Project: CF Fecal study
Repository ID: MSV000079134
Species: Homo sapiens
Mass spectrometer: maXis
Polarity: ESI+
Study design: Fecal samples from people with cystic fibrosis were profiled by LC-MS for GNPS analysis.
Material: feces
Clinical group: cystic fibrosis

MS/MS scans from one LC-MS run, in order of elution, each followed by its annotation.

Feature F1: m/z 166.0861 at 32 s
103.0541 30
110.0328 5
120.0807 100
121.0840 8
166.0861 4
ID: Best structure, with high confidence: Phenylalanine, NC(Cc1ccccc1)C(=O)O (C9H11NO2, [M+H]+). Class: Carboxylic acids and derivatives.
Chance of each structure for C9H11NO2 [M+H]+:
Phenylalanine, NC(Cc1ccccc1)C(=O)O: 94%
none of these: 6%
Peak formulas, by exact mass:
166.0861 precursor
120.0807 C8H10N+ phenylalanine immonium
103.0541 C8H7+ (CH5NO2 lost)

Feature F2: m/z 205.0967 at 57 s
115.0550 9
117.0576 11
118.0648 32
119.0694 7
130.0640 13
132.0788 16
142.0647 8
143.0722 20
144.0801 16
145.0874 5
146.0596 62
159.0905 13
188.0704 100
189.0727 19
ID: C11H12N2O2, seen as [M+H]+. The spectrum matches Tryptophan, [nH]1cc(CC(N)C(=O)O)c2ccccc12 (MSI level 2). (Organoheterocyclic compounds > Indoles and derivatives).
Peak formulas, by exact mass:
188.0704 C11H10NO2+ (NH3 lost)
159.0905 C10H11N2+ tryptophan immonium
146.0596 C9H8NO+ (C2H5NO lost)
144.0801 C10H10N+ (CH3NO2 lost)
143.0722 C10H9N+•
142.0647 C10H8N+ (CH5NO2 lost)
130.0640 C9H8N+ indolylmethyl (quinolinium)
118.0648 C8H8N+ (*c1c[nH]c2ccccc12)
117.0576 C8H7N+•

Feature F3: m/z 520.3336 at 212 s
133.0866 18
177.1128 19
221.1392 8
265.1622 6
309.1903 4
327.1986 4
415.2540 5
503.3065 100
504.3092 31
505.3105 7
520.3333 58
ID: The ion is C22H50NO12+. This ion alone may not settle the call.
Peak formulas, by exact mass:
520.3333 precursor
503.3065 C22H47O12+ (NH3 lost)
415.2540 C18H39O10+
133.0866 C6H13O3+

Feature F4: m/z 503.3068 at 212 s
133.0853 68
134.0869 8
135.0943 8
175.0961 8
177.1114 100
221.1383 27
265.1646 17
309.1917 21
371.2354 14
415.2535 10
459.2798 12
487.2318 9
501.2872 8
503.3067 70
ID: The ion is C22H47O12+. Class: Organooxygen compounds. Possibly an in-source product of F3.
Peak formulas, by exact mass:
503.3067 precursor
459.2798 C20H43O11+ (C2H4O lost)
415.2535 C18H39O10+ (C4H8O2 lost)
309.1917 C14H29O7+
265.1646 C12H25O6+
221.1383 C10H21O5+
177.1114 C8H17O4+
175.0961 C8H15O4+
133.0853 C6H13O3+

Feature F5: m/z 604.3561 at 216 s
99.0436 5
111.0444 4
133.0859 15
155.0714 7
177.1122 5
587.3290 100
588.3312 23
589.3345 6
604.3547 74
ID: Likely formula C26H50O14 ([M+NH4]+, ion C26H54NO14+).
Peak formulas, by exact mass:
604.3547 precursor
587.3290 C26H51O14+ (NH3 lost)
177.1122 C8H17O4+
133.0859 C6H13O3+
111.0444 C6H7O2+
99.0436 C5H7O2+

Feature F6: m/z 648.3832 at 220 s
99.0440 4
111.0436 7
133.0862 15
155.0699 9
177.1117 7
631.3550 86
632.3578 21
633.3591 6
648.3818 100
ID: Likely formula C28H54O15 ([M+NH4]+, ion C28H58NO15+).
Chance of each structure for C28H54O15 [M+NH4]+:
OCCOCCOCCOCCOCCOCCOC1COC2C(OCCOCCOCCOCCOCCO)COC12 (in silico): 8%
O=C(O)CCCCC(=O)OCCOCCOCCOCCOCCOCCOCCOCCOCCOCCOCCO: 5%
none of these: 87%
Peak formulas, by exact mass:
648.3818 precursor
631.3550 C28H55O15+ (NH3 lost)
177.1117 C8H17O4+
155.0699 C8H11O3+
133.0862 C6H13O3+
111.0436 C6H7O2+
99.0440 C5H7O2+

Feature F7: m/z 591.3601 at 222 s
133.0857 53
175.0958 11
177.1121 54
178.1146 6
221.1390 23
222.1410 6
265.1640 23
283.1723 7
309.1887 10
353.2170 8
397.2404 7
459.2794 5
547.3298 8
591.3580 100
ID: The ion is C26H55O14+. Class: Organooxygen compounds.
Peak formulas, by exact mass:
591.3580 precursor
547.3298 C24H51O13+ (C2H4O lost)
459.2794 C20H43O11+
397.2404 C18H37O9+
353.2170 C16H33O8+
309.1887 C14H29O7+
265.1640 C12H25O6+
221.1390 C10H21O5+
177.1121 C8H17O4+
175.0958 C8H15O4+
133.0857 C6H13O3+

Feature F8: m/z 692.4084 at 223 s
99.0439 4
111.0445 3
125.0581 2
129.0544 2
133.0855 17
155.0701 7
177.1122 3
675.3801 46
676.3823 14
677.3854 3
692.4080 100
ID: Likely formula C30H58O16 ([M+NH4]+, ion C30H62NO16+).
Chance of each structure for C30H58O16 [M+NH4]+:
OCCOCCOCCOCCOCCOCCOC1COC2C(OCCOCCOCCOCCOCCOCCO)COC12 (in silico): 8%
O=C(O)CCCCC(=O)OCCOCCOCCOCCOCCOCCOCCOCCOCCOCCOCCOCCO: 4%
O=C(CCCCC(=O)OCCOCCOCCOCCOCCOCCO)OCCOCCOCCOCCOCCOCCO (in silico): 3%
none of these: 85%
Peak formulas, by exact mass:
692.4080 precursor
675.3801 C30H59O16+ (NH3 lost)
177.1122 C8H17O4+
155.0701 C8H11O3+
133.0855 C6H13O3+
129.0544 C6H9O3+
111.0445 C6H7O2+
99.0439 C5H7O2+

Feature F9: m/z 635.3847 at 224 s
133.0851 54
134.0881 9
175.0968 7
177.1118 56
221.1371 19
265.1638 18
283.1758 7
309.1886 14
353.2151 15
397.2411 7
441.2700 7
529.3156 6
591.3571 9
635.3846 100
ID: The ion is C28H59O15+. Class: Organooxygen compounds.
Peak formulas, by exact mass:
635.3846 precursor
591.3571 C26H55O14+ (C2H4O lost)
441.2700 C20H41O10+
397.2411 C18H37O9+
353.2151 C16H33O8+
309.1886 C14H29O7+
283.1758 C12H27O7+
265.1638 C12H25O6+
221.1371 C10H21O5+
177.1118 C8H17O4+
175.0968 C8H15O4+
133.0851 C6H13O3+

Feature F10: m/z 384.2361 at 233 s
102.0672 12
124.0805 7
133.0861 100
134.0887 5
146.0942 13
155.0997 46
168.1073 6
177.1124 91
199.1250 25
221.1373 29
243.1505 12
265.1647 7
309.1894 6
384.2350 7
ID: Not annotated.

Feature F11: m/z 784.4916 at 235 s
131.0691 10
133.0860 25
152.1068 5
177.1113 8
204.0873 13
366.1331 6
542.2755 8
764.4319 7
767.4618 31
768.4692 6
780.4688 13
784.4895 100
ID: The ion is C34H74NO18+.
Peak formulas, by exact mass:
784.4895 precursor
767.4618 C34H71O18+ (NH3 lost)
366.1331 C21H20NO5+
204.0873 C8H14NO5+
177.1113 C8H17O4+
152.1068 C9H14NO+
133.0860 C6H13O3+
131.0691 C6H11O3+

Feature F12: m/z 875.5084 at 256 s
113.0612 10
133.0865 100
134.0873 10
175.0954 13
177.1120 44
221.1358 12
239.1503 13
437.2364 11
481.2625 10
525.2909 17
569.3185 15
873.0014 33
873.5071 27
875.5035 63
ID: Not annotated.

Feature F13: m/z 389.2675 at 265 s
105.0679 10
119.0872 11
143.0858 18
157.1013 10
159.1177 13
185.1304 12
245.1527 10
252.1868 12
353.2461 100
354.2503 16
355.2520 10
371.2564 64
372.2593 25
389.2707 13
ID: The ion is C24H37O4+.
Peak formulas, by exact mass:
389.2707 precursor
371.2564 C24H35O3+ (H2O lost)
353.2461 C24H33O2+ (2 H2O lost)
252.1868 C19H24+•
245.1527 C16H21O2+
157.1013 C12H13+
143.0858 C11H11+

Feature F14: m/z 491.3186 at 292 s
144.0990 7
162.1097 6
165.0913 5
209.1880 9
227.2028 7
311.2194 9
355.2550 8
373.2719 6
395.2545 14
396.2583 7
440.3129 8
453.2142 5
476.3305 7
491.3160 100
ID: Not annotated.

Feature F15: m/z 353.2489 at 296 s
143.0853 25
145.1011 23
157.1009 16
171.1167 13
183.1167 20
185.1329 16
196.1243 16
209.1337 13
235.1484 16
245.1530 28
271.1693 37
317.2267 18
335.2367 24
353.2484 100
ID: The ion is C24H33O2+. Class: Steroids and steroid derivatives. Possibly formed in the source.
Peak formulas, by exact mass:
353.2484 precursor
335.2367 C24H31O+ (H2O lost)
317.2267 C24H29+ (2 H2O lost)
271.1693 C18H23O2+ (C6H10 lost)
245.1530 C16H21O2+
235.1484 C18H19+
196.1243 C15H16+•
185.1329 C14H17+
183.1167 C14H15+
171.1167 C13H15+
157.1009 C12H13+
145.1011 C11H13+
143.0853 C11H11+

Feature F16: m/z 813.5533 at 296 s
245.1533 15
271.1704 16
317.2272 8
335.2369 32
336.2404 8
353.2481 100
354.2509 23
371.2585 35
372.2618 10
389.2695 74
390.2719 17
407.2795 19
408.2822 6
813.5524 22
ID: The ion is C48H77O10+. Class: Steroids and steroid derivatives.
Peak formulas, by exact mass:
813.5524 precursor
407.2795 C24H39O5+
389.2695 C24H37O4+
371.2585 C24H35O3+
353.2481 C24H33O2+
335.2369 C24H31O+
317.2272 C24H29+
245.1533 C16H21O2+

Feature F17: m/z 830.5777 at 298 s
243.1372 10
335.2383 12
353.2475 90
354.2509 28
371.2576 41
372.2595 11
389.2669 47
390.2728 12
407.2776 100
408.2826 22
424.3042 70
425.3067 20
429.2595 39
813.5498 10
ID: The ion is C48H80NO10+. This ion alone may not settle the call.
Peak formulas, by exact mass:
813.5498 C48H77O10+ (NH3 lost)
424.3042 C24H42NO5+
407.2776 C24H39O5+
389.2669 C24H37O4+
371.2576 C24H35O3+
353.2475 C24H33O2+
243.1372 C16H19O2+

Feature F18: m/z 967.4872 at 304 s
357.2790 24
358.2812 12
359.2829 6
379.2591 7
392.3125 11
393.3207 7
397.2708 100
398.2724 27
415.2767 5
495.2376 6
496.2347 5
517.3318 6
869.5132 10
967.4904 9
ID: The ion is C48H80NaO14S2+. Class: Steroids and steroid derivatives.
Chance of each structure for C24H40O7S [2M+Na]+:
CC(CCC(=O)O)C1CCC2C3CCC4CC(OS(=O)(=O)O)CCC4(C)C3CC(O)C12C: 30%
Ursodeoxycholic acid 3-sulfate, CC(CCC(=O)O)C1CCC2C3C(O)CC4CC(OS(=O)(=O)O)CCC4(C)C3CCC12C: 5%
none of these: 65%
Peak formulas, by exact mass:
967.4904 precursor
393.3207 C21H45O6+
379.2591 C24H36NaO2+
357.2790 C24H37O2+

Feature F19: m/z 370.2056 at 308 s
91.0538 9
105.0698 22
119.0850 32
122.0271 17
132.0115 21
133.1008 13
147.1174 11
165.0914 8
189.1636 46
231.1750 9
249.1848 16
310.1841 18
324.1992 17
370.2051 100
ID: Likely formula C19H31NO4S ([M+H]+, ion C19H32NO4S+).
Peak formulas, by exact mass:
370.2051 precursor
324.1992 C18H30NO2S+ (CH2O2 lost)
310.1841 C17H28NO2S+ (C2H4O2 lost)
249.1848 C16H25O2+
231.1750 C16H23O+
189.1636 C14H21+
165.0914 C10H13O2+
147.1174 C11H15+
133.1008 C10H13+
132.0115 C4H6NO2S+
122.0271 C3H8NO2S+
119.0850 C9H11+
105.0698 C8H9+
91.0538 C7H7+

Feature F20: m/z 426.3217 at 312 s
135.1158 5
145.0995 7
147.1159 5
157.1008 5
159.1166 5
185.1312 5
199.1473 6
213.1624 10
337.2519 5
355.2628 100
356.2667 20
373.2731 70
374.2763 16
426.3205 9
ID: Neutral formula C24H40O5 ([M+NH4]+); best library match cholic acid, SMILES CC(CCC(=O)O)C1CCC2C3C(O)CC4CC(O)CCC4(C)C3CC(O)C12C.
Peak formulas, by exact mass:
426.3205 precursor
373.2731 C24H37O3+ (2 H2O + NH3 lost)
355.2628 C24H35O2+ (H9NO3 lost)
337.2519 C24H33O+ (H11NO4 lost)
213.1624 C16H21+
199.1473 C15H19+
185.1312 C14H17+
159.1166 C12H15+
157.1008 C12H13+
147.1159 C11H15+
135.1158 C10H15+

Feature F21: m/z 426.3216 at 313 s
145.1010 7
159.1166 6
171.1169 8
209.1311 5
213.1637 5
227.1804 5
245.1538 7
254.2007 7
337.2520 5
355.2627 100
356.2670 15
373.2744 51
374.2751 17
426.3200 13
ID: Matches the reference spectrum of cholic acid. Formula C24H40O5, ion [M+NH4]+, structure CC(CCC(=O)O)C1CCC2C3C(O)CC4CC(O)CCC4(C)C3CC(O)C12C. Class: Steroids and steroid derivatives.
Peak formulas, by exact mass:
426.3200 precursor
373.2744 C24H37O3+ (2 H2O + NH3 lost)
355.2627 C24H35O2+ (H9NO3 lost)
337.2520 C24H33O+ (H11NO4 lost)
213.1637 C16H21+
209.1311 C16H17+
171.1169 C13H15+
159.1166 C12H15+
145.1010 C11H13+

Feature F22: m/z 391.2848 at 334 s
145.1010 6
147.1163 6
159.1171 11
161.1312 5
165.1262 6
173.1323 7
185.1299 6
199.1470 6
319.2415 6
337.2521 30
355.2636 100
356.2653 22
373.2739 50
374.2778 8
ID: The ion is C24H39O4+. Possibly formed in the source.
Peak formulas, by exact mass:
373.2739 C24H37O3+ (H2O lost)
355.2636 C24H35O2+ (2 H2O lost)
337.2521 C24H33O+ (3 H2O lost)
319.2415 C24H31+ (H8O4 lost)
199.1470 C15H19+
173.1323 C13H17+
165.1262 C11H17O+
161.1312 C12H17+
159.1171 C12H15+
147.1163 C11H15+
145.1010 C11H13+

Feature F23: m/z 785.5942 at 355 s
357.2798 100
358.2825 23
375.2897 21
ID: The ion is C48H81O8+. Class: Steroids and steroid derivatives.
Peak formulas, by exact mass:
375.2897 C24H39O3+
357.2798 C24H37O2+

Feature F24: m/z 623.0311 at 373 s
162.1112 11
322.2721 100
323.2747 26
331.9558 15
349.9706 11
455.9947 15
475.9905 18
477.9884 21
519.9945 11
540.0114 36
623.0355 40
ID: Unassigned.

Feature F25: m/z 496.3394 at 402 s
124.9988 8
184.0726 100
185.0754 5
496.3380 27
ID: The ion is C24H51NO7P+. Class: Glycerophospholipids.
Peak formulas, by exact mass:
496.3380 precursor
184.0726 C5H15NO4P+
124.9988 C2H6O4P+

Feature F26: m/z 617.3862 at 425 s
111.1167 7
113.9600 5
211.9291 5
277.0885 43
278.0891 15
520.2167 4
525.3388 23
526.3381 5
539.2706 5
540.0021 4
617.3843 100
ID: Unassigned.

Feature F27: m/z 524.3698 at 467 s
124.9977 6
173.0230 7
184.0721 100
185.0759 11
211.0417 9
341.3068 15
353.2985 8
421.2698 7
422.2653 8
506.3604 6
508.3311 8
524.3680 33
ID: The ion is C26H55NO7P+. Class: Glycerophospholipids.
Peak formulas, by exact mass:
524.3680 precursor
506.3604 C26H53NO6P+ (H2O lost)
422.2653 C20H41NO6P+
421.2698 C21H42O6P+
341.3068 C24H39N+•
184.0721 C5H15NO4P+

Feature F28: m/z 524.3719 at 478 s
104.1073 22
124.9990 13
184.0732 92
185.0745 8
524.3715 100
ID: Level 3: LPC 18:0 | C26H54NO7P | [M+H]+.
Peak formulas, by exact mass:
524.3715 precursor
184.0732 C5H15NO4P+
124.9990 C2H6O4P+
104.1073 C5H14NO+

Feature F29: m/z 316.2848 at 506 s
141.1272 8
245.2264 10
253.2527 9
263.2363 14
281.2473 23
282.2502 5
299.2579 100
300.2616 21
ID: The ion is C18H38NO3+. Class: Fatty Acyls.
Peak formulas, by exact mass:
299.2579 C18H35O3+ (NH3 lost)
281.2473 C18H33O2+ (H2O + NH3 lost)
263.2363 C18H31O+ (2 H2O + NH3 lost)
253.2527 C17H33O+ (CH5NO2 lost)
245.2264 C18H29+ (H9NO3 lost)
141.1272 C9H17O+

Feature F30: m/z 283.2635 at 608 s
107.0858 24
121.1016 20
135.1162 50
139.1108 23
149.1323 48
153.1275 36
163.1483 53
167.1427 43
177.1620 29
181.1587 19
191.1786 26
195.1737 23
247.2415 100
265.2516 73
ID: The ion is C18H35O2+.
Peak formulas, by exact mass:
265.2516 C18H33O+ (H2O lost)
247.2415 C18H31+ (2 H2O lost)
195.1737 C13H23O+ (C5H12O lost)
181.1587 C12H21O+
167.1427 C11H19O+
153.1275 C10H17O+
149.1323 C11H17+
139.1108 C9H15O+
135.1162 C10H15+
121.1016 C9H13+
107.0858 C8H11+

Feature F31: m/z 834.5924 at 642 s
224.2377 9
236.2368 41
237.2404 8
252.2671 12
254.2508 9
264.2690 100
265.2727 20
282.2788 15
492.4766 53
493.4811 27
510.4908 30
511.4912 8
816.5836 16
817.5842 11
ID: Likely formula C44H83NO13 ([M+H]+, ion C44H84NO13+). Class: Sphingolipids.
Peak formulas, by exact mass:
817.5842 C44H83NO12+•
816.5836 C44H82NO12+ (H2O lost)
492.4766 C32H62NO2+
282.2788 C18H36NO+
264.2690 C18H34N+
252.2671 C17H34N+
236.2368 C16H30N+
224.2377 C15H30N+

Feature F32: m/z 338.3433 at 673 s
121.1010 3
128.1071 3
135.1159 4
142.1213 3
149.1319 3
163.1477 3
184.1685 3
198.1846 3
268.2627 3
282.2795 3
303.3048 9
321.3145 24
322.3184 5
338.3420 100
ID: Likely formula C22H43NO ([M+H]+, ion C22H44NO+). Class: Fatty Acyls.
Peak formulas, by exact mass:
338.3420 precursor
321.3145 C22H41O+ (NH3 lost)
303.3048 C22H39+ (H2O + NH3 lost)
282.2795 C18H36NO+ (C4H8 lost)
268.2627 C17H34NO+ (C5H10 lost)
198.1846 C12H24NO+
184.1685 C11H22NO+
163.1477 C12H19+
149.1319 C11H17+
142.1213 C8H16NO+
135.1159 C10H15+
128.1071 C7H14NO+
121.1010 C9H13+

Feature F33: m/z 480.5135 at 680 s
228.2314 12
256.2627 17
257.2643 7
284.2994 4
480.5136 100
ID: Likely formula C32H65NO ([M+H]+, ion C32H66NO+).
Chance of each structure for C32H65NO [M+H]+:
N-octadecyltetradecanamide, CCCCCCCCCCCCCCCCCCNC(=O)CCCCCCCCCCCCC: 46%
N-hexadecylhexadecanamide, CCCCCCCCCCCCCCCCNC(=O)CCCCCCCCCCCCCCC: 17%
none of these: 37%
Peak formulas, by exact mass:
480.5136 precursor
256.2627 C16H34NO+
228.2314 C14H30NO+
